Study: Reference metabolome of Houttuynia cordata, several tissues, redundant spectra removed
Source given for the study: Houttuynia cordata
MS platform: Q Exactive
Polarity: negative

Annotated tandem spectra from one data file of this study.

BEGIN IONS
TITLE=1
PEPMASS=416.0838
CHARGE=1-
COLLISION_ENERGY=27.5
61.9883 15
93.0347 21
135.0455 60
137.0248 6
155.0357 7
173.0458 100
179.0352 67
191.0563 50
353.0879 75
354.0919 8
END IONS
The ion is C16H18NO12-. Estimated probability 0.96.
Fragment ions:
93.0347: C6H5O-
135.0455: C8H7O2-
137.0248: C7H5O3-
155.0357: C7H7O4-
173.0458: C7H9O5-
179.0352: C9H7O4-
191.0563: C7H11O6-

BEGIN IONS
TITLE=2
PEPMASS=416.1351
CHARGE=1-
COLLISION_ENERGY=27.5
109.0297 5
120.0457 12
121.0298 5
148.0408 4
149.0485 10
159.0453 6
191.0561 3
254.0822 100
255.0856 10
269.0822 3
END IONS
C21H22NO8-; most likely C21H23NO8 as [M-H]-. No structure assigned. Estimated probability 0.78.
Fragment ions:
109.0297: C6H5O2-
120.0457: C7H6NO-
121.0298: C7H5O2-
149.0485: C8H7NO2-•
159.0453: C10H7O2-
254.0822: C15H12NO3-

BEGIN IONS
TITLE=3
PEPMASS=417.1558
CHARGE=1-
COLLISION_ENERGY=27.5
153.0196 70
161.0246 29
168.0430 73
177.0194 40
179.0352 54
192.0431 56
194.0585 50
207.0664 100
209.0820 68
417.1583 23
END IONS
The ion is C22H25O8-. Estimated probability 0.98.
Fragment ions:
153.0196: C7H5O4-
161.0246: C9H5O3-
168.0430: C8H8O4-•
177.0194: C9H5O4-
179.0352: C9H7O4-
192.0431: C10H8O4-•
194.0585: C10H10O4-•
207.0664: C11H11O4-
209.0820: C11H13O4-
417.1583: precursor

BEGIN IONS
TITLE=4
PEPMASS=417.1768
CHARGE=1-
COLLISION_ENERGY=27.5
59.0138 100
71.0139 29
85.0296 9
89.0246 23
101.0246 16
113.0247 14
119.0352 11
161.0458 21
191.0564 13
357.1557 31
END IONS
The ion is C19H29O10-. Estimated probability 1.00.
Fragment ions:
59.0138: C2H3O2-
71.0139: C3H3O2-
85.0296: C4H5O2-
89.0246: C3H5O3-
101.0246: C4H5O3-
113.0247: C5H5O3-
119.0352: C4H7O4-
161.0458: C6H9O5-
191.0564: C7H11O6-
357.1557: C17H25O8- (C2H4O2 lost)

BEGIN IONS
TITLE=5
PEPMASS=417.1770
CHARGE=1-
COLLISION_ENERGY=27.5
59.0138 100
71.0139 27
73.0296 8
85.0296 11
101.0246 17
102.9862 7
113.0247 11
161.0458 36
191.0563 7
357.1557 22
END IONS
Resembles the [M-H]- spectrum of 2-(6-hydroxy-2,6-dimethylocta-2,7-dienoxy)-6-(hydroxymethyl)oxane-3,4,5-triol (C=CC(C)(O)CCC=C(C)COC1OC(CO)C(O)C(O)C1O, m/z 331.1762); the precursor differs by +C3H2O3. So [M-H]- of C19H30O10. Treat the relationship as a lead only.
Fragment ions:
59.0138: C2H3O2-
71.0139: C3H3O2-
73.0296: C3H5O2-
85.0296: C4H5O2-
101.0246: C4H5O3-
113.0247: C5H5O3-
161.0458: C6H9O5-

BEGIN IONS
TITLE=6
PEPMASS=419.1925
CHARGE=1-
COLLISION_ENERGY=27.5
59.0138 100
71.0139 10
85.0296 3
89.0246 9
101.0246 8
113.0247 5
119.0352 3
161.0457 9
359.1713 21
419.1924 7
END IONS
The ion is C19H31O10-. Estimated probability 1.00.
Fragment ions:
59.0138: C2H3O2-
71.0139: C3H3O2-
89.0246: C3H5O3-
101.0246: C4H5O3-
113.0247: C5H5O3-
161.0457: C6H9O5-
359.1713: C17H27O8- (C2H4O2 lost)
419.1924: precursor

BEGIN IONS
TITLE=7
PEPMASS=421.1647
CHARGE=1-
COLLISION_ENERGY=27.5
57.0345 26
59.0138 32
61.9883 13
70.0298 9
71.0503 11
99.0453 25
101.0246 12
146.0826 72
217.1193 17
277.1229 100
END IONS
The ion is C17H29N2O8S-. Estimated probability 0.95.
Fragment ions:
57.0345: C3H5O-
59.0138: C2H3O2-
70.0298: C3H4NO-
71.0503: C4H7O-
99.0453: C5H7O2-
101.0246: C4H5O3-
146.0826: C6H12NO3-
217.1193: C9H17N2O4-
277.1229: C11H21N2O4S-

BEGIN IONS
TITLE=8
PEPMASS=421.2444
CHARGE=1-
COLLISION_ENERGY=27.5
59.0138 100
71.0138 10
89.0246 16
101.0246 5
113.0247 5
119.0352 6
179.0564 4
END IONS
C20H37O9-; most likely C20H38O9 as [M-H]-. No structure assigned. Class: Fatty Acyls. Estimated probability 0.95.
Fragment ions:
59.0138: C2H3O2-
71.0138: C3H3O2-
89.0246: C3H5O3-
101.0246: C4H5O3-
113.0247: C5H5O3-
119.0352: C4H7O4-
179.0564: C6H11O6-

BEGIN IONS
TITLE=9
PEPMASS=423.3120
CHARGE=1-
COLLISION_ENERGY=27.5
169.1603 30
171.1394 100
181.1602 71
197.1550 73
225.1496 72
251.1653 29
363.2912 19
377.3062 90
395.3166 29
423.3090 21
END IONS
Ion formula probably C25H43O5-. Estimated probability 0.89.
Fragment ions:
169.1603: C11H21O-
171.1394: C10H19O2-
181.1602: C12H21O-
197.1550: C12H21O2-
225.1496: C13H21O3-
251.1653: C15H23O3-
363.2912: C23H39O3- (C2H4O2 lost)
377.3062: C24H41O3- (CH2O2 lost)
395.3166: C24H43O4- (CO lost)
423.3090: precursor

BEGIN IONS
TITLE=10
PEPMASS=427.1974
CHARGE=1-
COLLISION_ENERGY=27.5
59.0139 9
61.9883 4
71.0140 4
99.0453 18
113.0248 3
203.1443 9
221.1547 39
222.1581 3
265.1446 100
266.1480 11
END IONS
C21H31O9-; most likely C21H32O9 as [M-H]-. No structure assigned. Class: Prenol lipids. Estimated probability 0.98.
Fragment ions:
59.0139: C2H3O2-
99.0453: C5H7O2-
203.1443: C14H19O-
221.1547: C14H21O2-
265.1446: C15H21O4-

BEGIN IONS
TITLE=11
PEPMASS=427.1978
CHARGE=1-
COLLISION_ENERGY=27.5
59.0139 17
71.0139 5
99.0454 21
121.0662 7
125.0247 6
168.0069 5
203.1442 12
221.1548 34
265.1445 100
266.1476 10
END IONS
C21H31O9-; most likely C21H32O9 as [M-H]-. No structure assigned. Class: Prenol lipids. Estimated probability 0.97.
Fragment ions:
59.0139: C2H3O2-
71.0139: C3H3O2-
99.0454: C5H7O2-
121.0662: C8H9O-
125.0247: C6H5O3-
203.1442: C14H19O-
221.1548: C14H21O2-
265.1445: C15H21O4-

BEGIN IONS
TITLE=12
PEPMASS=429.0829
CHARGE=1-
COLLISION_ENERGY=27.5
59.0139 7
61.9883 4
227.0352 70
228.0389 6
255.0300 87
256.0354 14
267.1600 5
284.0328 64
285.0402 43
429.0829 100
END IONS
C21H17O10-; most likely C21H18O10 as [M-H]-. No structure assigned. Class: Flavonoids. Estimated probability 0.98.
Fragment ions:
59.0139: C2H3O2-
227.0352: C13H7O4-
284.0328: C15H8O6-•
285.0402: C15H9O6-
429.0829: precursor
Structure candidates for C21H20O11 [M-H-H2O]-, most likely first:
Kaempferol-3-O-glucoside, O=c1c(OC2OC(CO)C(O)C(O)C2O)c(-c2ccc(O)cc2)oc2cc(O)cc(O)c12: 0.10
other: 0.90

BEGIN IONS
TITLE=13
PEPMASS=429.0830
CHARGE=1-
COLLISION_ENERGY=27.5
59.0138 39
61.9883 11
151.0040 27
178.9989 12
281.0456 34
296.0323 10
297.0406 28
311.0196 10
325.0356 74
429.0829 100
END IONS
The ion is C21H17O10-. Estimated probability 1.00.
Fragment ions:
59.0138: C2H3O2-
281.0456: C16H9O5-
297.0406: C16H9O6-
325.0356: C17H9O7-
429.0829: precursor

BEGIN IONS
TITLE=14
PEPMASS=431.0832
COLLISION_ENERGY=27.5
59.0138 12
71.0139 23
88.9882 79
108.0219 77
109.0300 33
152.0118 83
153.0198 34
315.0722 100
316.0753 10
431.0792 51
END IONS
Not annotated.

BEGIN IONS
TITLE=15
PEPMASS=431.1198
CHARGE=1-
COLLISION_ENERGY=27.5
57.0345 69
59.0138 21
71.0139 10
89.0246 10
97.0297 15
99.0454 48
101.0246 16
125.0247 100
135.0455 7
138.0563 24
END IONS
C18H24O12, [M-H]-: Licoagroside B or an isomer (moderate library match). Cc1occc(=O)c1OC1OC(COC(=O)CC(C)(O)CC(=O)O)C(O)C(O)C1O. Class: Saccharolipids.
Fragment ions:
57.0345: C3H5O-
59.0138: C2H3O2-
71.0139: C3H3O2-
97.0297: C5H5O2-
99.0454: C5H7O2-
101.0246: C4H5O3-
125.0247: C6H5O3-

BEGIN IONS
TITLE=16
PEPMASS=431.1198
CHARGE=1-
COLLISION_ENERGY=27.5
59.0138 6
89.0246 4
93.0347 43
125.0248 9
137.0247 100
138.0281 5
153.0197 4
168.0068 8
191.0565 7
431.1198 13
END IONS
C18H23O12-; most likely C18H24O12 as [M-H]-. No structure assigned. Estimated probability 0.96.
Fragment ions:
59.0138: C2H3O2-
93.0347: C6H5O-
125.0248: C6H5O3-
137.0247: C7H5O3-
191.0565: C7H11O6-
431.1198: precursor
Structure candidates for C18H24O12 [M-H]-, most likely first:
O=C(OC1OC(COC2OCC(O)C(O)C2O)C(O)C(O)C1O)c1ccc(O)cc1 (in silico): 0.06
O=C(O)c1ccc(OC2OC(COC3OCC(O)(CO)C3O)C(O)C(O)C2O)cc1: 0.04
Apiosylglucosyl 4-hydroxybenzoate, O=C(OC1OC(COC2OCC(O)(CO)C2O)C(O)C(O)C1O)c1ccc(O)cc1: 0.04
O=C(O)c1ccc(OC2OC(COC3OCC(O)C(O)C3O)C(O)C(O)C2O)cc1 (in silico): 0.03
other: 0.83

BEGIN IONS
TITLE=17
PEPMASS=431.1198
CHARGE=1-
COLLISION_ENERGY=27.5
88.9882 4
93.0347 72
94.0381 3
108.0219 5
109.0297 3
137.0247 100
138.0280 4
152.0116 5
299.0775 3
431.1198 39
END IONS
C18H23O12-; most likely C18H24O12 as [M-H]-. No structure assigned. Estimated probability 0.98.
Fragment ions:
88.9882: C2HO4-
93.0347: C6H5O-
137.0247: C7H5O3-
431.1198: precursor
Structure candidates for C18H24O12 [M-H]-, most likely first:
O=C(OC1OC(COC2OCC(O)C(O)C2O)C(O)C(O)C1O)c1ccc(O)cc1 (in silico): 0.06
O=C(O)c1ccc(OC2OC(COC3OCC(O)(CO)C3O)C(O)C(O)C2O)cc1: 0.04
Apiosylglucosyl 4-hydroxybenzoate, O=C(OC1OC(COC2OCC(O)(CO)C2O)C(O)C(O)C1O)c1ccc(O)cc1: 0.04
O=C(O)c1ccc(OC2OC(COC3OCC(O)C(O)C3O)C(O)C(O)C2O)cc1 (in silico): 0.03
other: 0.83

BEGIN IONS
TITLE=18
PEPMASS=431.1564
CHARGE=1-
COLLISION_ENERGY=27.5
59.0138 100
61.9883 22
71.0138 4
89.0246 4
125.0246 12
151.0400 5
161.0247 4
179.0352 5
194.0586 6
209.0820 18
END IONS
The ion is C19H27O11-. Class: Organooxygen compounds. Estimated probability 1.00.
Fragment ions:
59.0138: C2H3O2-
71.0138: C3H3O2-
125.0246: C6H5O3-
151.0400: C8H7O3-
161.0247: C9H5O3-
179.0352: C9H7O4-
209.0820: C11H13O4-

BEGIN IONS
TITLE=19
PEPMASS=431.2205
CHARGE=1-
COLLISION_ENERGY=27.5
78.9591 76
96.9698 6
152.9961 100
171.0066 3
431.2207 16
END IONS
Lipid LPA 18:3 (C21H37O7P, [M-H]-); chains and positions are not fixed. Estimated probability 0.97.
Fragment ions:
78.9591: O3P-
96.9698: H2O4P-
152.9961: C3H6O5P-
431.2207: precursor

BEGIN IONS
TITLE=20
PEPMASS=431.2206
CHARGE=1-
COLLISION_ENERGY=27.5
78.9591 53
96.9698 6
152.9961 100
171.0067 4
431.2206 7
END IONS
Lipid LPA 18:3 (C21H37O7P, [M-H]-); chains and positions are not fixed. Estimated probability 0.97.
Fragment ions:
78.9591: O3P-
96.9698: H2O4P-
152.9961: C3H6O5P-
431.2206: precursor

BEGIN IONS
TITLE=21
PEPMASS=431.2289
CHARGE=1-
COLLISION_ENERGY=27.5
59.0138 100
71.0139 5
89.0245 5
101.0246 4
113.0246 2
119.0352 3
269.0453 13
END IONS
The ion is C21H35O9-. Estimated probability 1.00.
Fragment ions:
59.0138: C2H3O2-
71.0139: C3H3O2-
89.0245: C3H5O3-

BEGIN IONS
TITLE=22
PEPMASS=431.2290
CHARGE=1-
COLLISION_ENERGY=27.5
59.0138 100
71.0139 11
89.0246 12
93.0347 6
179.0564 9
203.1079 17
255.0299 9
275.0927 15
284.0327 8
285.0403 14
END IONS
Level 3: related to the [M+HCOO]- ion of Megastigm-5-en-4-one 9-glucoside, CC1=C(CCC(C)OC2OC(CO)C(O)C(O)C2O)C(C)(C)CCC1=O, with +CH2 (+14.0157 Da). Ion C21H35O9-, neutral C20H34O7. The link is tentative.
Fragment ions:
59.0138: C2H3O2-
71.0139: C3H3O2-
89.0246: C3H5O3-
179.0564: C6H11O6-

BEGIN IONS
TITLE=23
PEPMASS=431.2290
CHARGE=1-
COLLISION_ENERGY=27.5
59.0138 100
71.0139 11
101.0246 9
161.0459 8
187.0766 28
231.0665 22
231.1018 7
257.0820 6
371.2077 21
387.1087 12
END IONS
The ion is C21H35O9-. Estimated probability 1.00.
Fragment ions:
59.0138: C2H3O2-
71.0139: C3H3O2-
101.0246: C4H5O3-
161.0459: C6H9O5-
187.0766: C12H11O2-
231.0665: C13H11O4-
371.2077: C19H31O7- (C2H4O2 lost)

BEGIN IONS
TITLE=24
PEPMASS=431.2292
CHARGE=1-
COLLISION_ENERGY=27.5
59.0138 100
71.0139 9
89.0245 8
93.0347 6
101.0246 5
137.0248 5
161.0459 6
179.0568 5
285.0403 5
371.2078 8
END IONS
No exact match. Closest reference: Megastigm-5-en-4-one 9-glucoside, CC1=C(CCC(C)OC2OC(CO)C(O)C(O)C2O)C(C)(C)CCC1=O ([M+HCOO]- 417.2130), shifted by +14.0157 (+CH2). Likely C20H34O7, observed as [M+HCOO]-. Probably one more CH2 (methylated form or homolog); the site is not known. The scaffold is a hypothesis.
Fragment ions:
59.0138: C2H3O2-
71.0139: C3H3O2-
89.0245: C3H5O3-
101.0246: C4H5O3-
161.0459: C6H9O5-
179.0568: C6H11O6-
371.2078: C19H31O7- (C2H4O2 lost)

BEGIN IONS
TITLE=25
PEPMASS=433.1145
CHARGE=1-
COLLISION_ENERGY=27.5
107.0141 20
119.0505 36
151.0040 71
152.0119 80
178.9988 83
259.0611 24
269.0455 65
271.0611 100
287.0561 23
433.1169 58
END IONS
The ion is C21H21O10-. Class: Flavonoids. Estimated probability 1.00.
Fragment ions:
119.0505: C8H7O-
152.0119: C7H4O4-•
259.0611: C14H11O5-
269.0455: C15H9O5-
271.0611: C15H11O5-
287.0561: C15H11O6-
433.1169: precursor

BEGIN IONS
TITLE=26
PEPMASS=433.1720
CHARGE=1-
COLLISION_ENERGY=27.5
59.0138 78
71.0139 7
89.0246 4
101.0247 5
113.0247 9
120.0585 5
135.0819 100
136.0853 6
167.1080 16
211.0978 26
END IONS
The ion is C19H29O11-. Estimated probability 1.00.
Fragment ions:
59.0138: C2H3O2-
71.0139: C3H3O2-
89.0246: C3H5O3-
101.0247: C4H5O3-
113.0247: C5H5O3-
135.0819: C9H11O-
167.1080: C10H15O2-
211.0978: C11H15O4-

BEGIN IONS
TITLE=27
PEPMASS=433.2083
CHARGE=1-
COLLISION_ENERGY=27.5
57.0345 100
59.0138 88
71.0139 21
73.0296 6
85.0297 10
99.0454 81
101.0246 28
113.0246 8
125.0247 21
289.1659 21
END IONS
C20H33O10-; most likely C20H34O10 as [M-H]-. No structure assigned. Estimated probability 0.98.
Fragment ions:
57.0345: C3H5O-
59.0138: C2H3O2-
71.0139: C3H3O2-
73.0296: C3H5O2-
85.0297: C4H5O2-
99.0454: C5H7O2-
101.0246: C4H5O3-
113.0246: C5H5O3-
125.0247: C6H5O3-
289.1659: C14H25O6-

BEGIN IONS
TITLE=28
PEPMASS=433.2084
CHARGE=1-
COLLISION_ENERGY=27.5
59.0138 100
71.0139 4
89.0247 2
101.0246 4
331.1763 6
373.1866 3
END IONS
The ion is C20H33O10-. Estimated probability 1.00.
Fragment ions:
59.0138: C2H3O2-
71.0139: C3H3O2-
331.1763: C16H27O7-

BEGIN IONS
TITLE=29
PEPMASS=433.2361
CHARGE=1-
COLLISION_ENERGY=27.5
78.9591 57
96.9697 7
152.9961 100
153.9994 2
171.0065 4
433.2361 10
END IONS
C21H38O7P-; most likely C21H39O7P as [M-H]-. No structure assigned. Class: Glycerophospholipids. Estimated probability 1.00.
Fragment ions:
78.9591: O3P-
96.9697: H2O4P-
152.9961: C3H6O5P-
433.2361: precursor

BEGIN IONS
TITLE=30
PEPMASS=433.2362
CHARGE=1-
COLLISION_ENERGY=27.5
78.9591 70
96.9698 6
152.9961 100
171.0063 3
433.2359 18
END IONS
C21H38O7P-; most likely C21H39O7P as [M-H]-. No structure assigned. Class: Glycerophospholipids. Estimated probability 1.00.
Fragment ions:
78.9591: O3P-
96.9698: H2O4P-
152.9961: C3H6O5P-
433.2359: precursor
